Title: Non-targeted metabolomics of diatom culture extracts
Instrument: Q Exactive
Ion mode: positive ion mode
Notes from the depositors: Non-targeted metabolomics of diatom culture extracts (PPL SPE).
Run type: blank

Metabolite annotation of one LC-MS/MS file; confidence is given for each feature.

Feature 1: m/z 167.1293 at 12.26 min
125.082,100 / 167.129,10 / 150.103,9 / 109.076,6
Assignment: Ion formula C8H15N4+; adduct and structure open. (p = 1.00).
Peak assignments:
  109.076 = C6H9N2+ (C2H6N2 lost)
  125.082 = C5H9N4+ (C3H6 lost)
  150.103 = C8H12N3+ (NH3 lost)
  167.129 = C8H15N4+ precursor

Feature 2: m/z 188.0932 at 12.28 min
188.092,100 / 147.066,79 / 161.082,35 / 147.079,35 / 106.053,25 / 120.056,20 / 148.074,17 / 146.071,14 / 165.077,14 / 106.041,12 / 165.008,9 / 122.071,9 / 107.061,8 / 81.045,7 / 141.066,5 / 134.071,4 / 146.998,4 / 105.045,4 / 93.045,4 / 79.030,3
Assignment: Ion formula C9H10N5+; adduct and structure open. (p = 0.98).
Peak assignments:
  79.030 = C4H3N2+
  81.045 = C4H5N2+
  93.045 = C5H5N2+ (C4H5N3 lost)
  105.045 = C6H5N2+ (C3H5N3 lost)
  106.041 = C5H4N3+ (C4H6N2 lost)
  106.053 = C6H6N2+•
  107.061 = C6H7N2+ (C3H3N3 lost)
  120.056 = C6H6N3+ (C3H4N2 lost)
  122.071 = C6H8N3+ (C3H2N2 lost)
  134.071 = C7H8N3+ (C2H2N2 lost)
  146.071 = C8H8N3+ (CH2N2 lost)
  147.066 = C7H7N4+ (C2H3N lost)
  147.079 = C8H9N3+•
  148.074 = C7H8N4+•
  161.082 = C8H9N4+ (HCN lost)
  188.092 = C9H10N5+ precursor

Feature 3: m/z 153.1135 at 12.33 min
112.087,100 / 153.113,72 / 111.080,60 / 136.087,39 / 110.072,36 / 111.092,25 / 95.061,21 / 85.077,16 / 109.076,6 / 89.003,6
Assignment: Ion formula C7H13N4+; adduct and structure open. (p = 1.00).
Peak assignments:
  85.077 = C4H9N2+ (C3H4N2 lost)
  95.061 = C5H7N2+ (C2H6N2 lost)
  109.076 = C6H9N2+ (CH4N2 lost)
  110.072 = C5H8N3+ (C2H5N lost)
  111.092 = C6H11N2+ (CH2N2 lost)
  112.087 = C5H10N3+ (C2H3N lost)
  136.087 = C7H10N3+ (NH3 lost)
  153.113 = C7H13N4+ precursor

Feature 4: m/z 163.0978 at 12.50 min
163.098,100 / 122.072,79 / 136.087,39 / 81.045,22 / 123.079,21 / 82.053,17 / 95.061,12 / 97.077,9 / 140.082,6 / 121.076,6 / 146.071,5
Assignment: Ion formula C8H11N4+; adduct and structure open. (p = 1.00).
Peak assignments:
  81.045 = C4H5N2+ (C4H6N2 lost)
  95.061 = C5H7N2+ (C3H4N2 lost)
  97.077 = C5H9N2+ (C3H2N2 lost)
  121.076 = C7H9N2+ (CH2N2 lost)
  122.072 = C6H8N3+ (C2H3N lost)
  123.079 = C6H9N3+•
  136.087 = C7H10N3+ (HCN lost)
  146.071 = C8H8N3+ (NH3 lost)
  163.098 = C8H11N4+ precursor

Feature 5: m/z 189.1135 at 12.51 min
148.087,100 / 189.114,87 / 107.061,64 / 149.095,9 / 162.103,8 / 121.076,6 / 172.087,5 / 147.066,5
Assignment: Ion formula C10H13N4+; adduct and structure open. (p = 0.99).
Peak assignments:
  107.061 = C6H7N2+ (C4H6N2 lost)
  121.076 = C7H9N2+ (C3H4N2 lost)
  147.066 = C7H7N4+ (C3H6 lost)
  148.087 = C8H10N3+ (C2H3N lost)
  162.103 = C9H12N3+ (HCN lost)
  172.087 = C10H10N3+ (NH3 lost)
  189.114 = C10H13N4+ precursor

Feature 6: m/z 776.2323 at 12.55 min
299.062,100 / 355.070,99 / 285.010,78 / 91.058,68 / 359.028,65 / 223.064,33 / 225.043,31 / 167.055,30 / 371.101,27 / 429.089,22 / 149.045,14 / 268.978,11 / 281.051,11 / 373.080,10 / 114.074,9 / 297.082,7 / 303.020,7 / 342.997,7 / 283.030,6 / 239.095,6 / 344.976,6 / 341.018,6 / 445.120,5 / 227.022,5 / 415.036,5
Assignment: Unassigned.

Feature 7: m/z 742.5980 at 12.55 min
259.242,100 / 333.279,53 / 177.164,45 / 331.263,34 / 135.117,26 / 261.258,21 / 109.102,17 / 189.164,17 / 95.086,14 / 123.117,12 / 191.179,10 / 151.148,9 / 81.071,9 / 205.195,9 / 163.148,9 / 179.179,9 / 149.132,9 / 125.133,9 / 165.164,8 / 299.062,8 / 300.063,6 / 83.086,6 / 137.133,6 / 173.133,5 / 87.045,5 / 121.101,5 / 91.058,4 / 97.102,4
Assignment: C46H80NO6+; most likely C46H76O6 as [M+NH4]+. No structure assigned. (p = 0.93).
Peak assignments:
  81.071 = C6H9+
  83.086 = C6H11+
  87.045 = C4H7O2+
  95.086 = C7H11+
  97.102 = C7H13+
  109.102 = C8H13+
  121.101 = C9H13+
  123.117 = C9H15+
  125.133 = C9H17+
  135.117 = C10H15+
  137.133 = C10H17+
  149.132 = C11H17+
  151.148 = C11H19+
  163.148 = C12H19+
  165.164 = C12H21+
  173.133 = C13H17+
  177.164 = C13H21+
  179.179 = C13H23+
  189.164 = C14H21+
  191.179 = C14H23+
  205.195 = C15H25+
  259.242 = C19H31+
  261.258 = C19H33+

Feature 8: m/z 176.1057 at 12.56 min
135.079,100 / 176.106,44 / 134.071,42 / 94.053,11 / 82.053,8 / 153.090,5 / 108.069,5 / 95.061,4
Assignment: Not annotated.

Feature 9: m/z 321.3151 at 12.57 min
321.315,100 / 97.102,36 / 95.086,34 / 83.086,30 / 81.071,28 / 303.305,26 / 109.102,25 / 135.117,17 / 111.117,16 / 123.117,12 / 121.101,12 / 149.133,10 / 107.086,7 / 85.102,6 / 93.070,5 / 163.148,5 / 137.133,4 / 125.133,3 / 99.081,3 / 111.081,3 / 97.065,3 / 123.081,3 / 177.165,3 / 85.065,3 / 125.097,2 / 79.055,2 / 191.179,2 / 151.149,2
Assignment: Ion formula C22H41O+; adduct and structure open. Likely class: Fatty Acyls. May be an in-source fragment. (p = 1.00).
Peak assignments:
  79.055 = C6H7+
  81.071 = C6H9+
  83.086 = C6H11+
  85.065 = C5H9O+
  85.102 = C6H13+
  93.070 = C7H9+
  95.086 = C7H11+
  97.065 = C6H9O+
  97.102 = C7H13+
  99.081 = C6H11O+
  107.086 = C8H11+
  109.102 = C8H13+
  111.081 = C7H11O+
  111.117 = C8H15+
  121.101 = C9H13+
  123.081 = C8H11O+
  123.117 = C9H15+
  125.097 = C8H13O+
  125.133 = C9H17+
  135.117 = C10H15+
  137.133 = C10H17+
  149.133 = C11H17+
  151.149 = C11H19+
  163.148 = C12H19+
  177.165 = C13H21+
  303.305 = C22H39+ (H2O lost)
  321.315 = C22H41O+ precursor

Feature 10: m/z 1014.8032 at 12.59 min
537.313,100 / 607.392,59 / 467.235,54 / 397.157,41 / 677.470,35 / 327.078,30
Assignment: No confident match or formula.

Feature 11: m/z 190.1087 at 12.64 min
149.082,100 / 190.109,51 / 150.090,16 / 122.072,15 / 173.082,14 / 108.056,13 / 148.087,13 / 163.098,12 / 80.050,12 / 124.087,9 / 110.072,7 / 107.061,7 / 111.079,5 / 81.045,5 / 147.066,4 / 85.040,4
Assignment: Ion formula C9H12N5+; adduct and structure open. (p = 0.99).
Peak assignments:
  80.050 = C5H6N+
  81.045 = C4H5N2+
  107.061 = C6H7N2+ (C3H5N3 lost)
  108.056 = C5H6N3+ (C4H6N2 lost)
  110.072 = C5H8N3+ (C4H4N2 lost)
  122.072 = C6H8N3+ (C3H4N2 lost)
  124.087 = C6H10N3+ (C3H2N2 lost)
  147.066 = C7H7N4+ (C2H5N lost)
  148.087 = C8H10N3+ (CH2N2 lost)
  149.082 = C7H9N4+ (C2H3N lost)
  150.090 = C7H10N4+•
  163.098 = C8H11N4+ (HCN lost)
  173.082 = C9H9N4+ (NH3 lost)
  190.109 = C9H12N5+ precursor

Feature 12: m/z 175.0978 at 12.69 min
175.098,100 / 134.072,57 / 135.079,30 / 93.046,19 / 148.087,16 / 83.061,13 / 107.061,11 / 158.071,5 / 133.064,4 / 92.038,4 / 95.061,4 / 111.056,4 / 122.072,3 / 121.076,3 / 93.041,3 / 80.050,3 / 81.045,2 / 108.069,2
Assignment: Ion formula C9H11N4+; adduct and structure open. (p = 0.97).
Peak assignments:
  80.050 = C5H6N+ (C4H5N3 lost)
  81.045 = C4H5N2+ (C5H6N2 lost)
  83.061 = C4H7N2+ (C5H4N2 lost)
  93.046 = C5H5N2+ (C4H6N2 lost)
  95.061 = C5H7N2+ (C4H4N2 lost)
  107.061 = C6H7N2+ (C3H4N2 lost)
  121.076 = C7H9N2+ (C2H2N2 lost)
  122.072 = C6H8N3+ (C3H3N lost)
  134.072 = C7H8N3+ (C2H3N lost)
  135.079 = C7H9N3+•
  148.087 = C8H10N3+ (HCN lost)
  158.071 = C9H8N3+ (NH3 lost)
  175.098 = C9H11N4+ precursor

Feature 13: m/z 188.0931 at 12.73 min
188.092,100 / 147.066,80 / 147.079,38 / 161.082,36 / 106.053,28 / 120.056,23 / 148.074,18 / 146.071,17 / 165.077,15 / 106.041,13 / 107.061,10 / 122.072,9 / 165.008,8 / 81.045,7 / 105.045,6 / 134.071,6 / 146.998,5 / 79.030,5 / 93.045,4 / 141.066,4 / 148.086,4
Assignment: Ion formula C9H10N5+; adduct and structure open. (p = 0.98).
Peak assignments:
  79.030 = C4H3N2+
  81.045 = C4H5N2+
  93.045 = C5H5N2+ (C4H5N3 lost)
  105.045 = C6H5N2+ (C3H5N3 lost)
  106.041 = C5H4N3+ (C4H6N2 lost)
  106.053 = C6H6N2+•
  107.061 = C6H7N2+ (C3H3N3 lost)
  120.056 = C6H6N3+ (C3H4N2 lost)
  122.072 = C6H8N3+ (C3H2N2 lost)
  134.071 = C7H8N3+ (C2H2N2 lost)
  146.071 = C8H8N3+ (CH2N2 lost)
  147.066 = C7H7N4+ (C2H3N lost)
  161.082 = C8H9N4+ (HCN lost)
  188.092 = C9H10N5+ precursor

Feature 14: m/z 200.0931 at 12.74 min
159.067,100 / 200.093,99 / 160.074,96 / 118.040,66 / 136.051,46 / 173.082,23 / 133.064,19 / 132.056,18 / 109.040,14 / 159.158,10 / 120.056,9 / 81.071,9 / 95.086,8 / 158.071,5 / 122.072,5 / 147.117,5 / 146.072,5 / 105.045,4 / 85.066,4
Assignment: Ion formula C10H10N5+; adduct and structure open. (p = 0.93).
Peak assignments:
  105.045 = C6H5N2+ (C4H5N3 lost)
  118.040 = C6H4N3+ (C4H6N2 lost)
  120.056 = C6H6N3+ (C4H4N2 lost)
  122.072 = C6H8N3+ (C4H2N2 lost)
  132.056 = C7H6N3+ (C3H4N2 lost)
  133.064 = C7H7N3+•
  146.072 = C8H8N3+ (C2H2N2 lost)
  159.067 = C8H7N4+ (C2H3N lost)
  160.074 = C8H8N4+•
  173.082 = C9H9N4+ (HCN lost)
  200.093 = C10H10N5+ precursor

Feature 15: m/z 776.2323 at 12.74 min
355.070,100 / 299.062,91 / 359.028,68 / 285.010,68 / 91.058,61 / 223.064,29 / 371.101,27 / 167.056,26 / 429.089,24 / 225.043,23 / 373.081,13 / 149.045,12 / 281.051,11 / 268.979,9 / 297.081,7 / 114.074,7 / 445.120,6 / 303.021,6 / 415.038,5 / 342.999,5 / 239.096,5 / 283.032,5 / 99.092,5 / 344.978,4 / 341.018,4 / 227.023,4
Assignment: Unassigned.

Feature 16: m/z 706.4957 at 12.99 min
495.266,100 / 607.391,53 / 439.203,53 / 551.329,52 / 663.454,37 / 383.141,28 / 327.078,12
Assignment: No annotation.

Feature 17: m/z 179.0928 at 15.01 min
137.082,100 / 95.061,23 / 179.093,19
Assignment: Ion formula C8H11N4O+; adduct and structure open. (p = 1.00).
Peak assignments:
  95.061 = C5H7N2+ (C3H4N2O lost)
  137.082 = C6H9N4+ (C2H2O lost)
  179.093 = C8H11N4O+ precursor
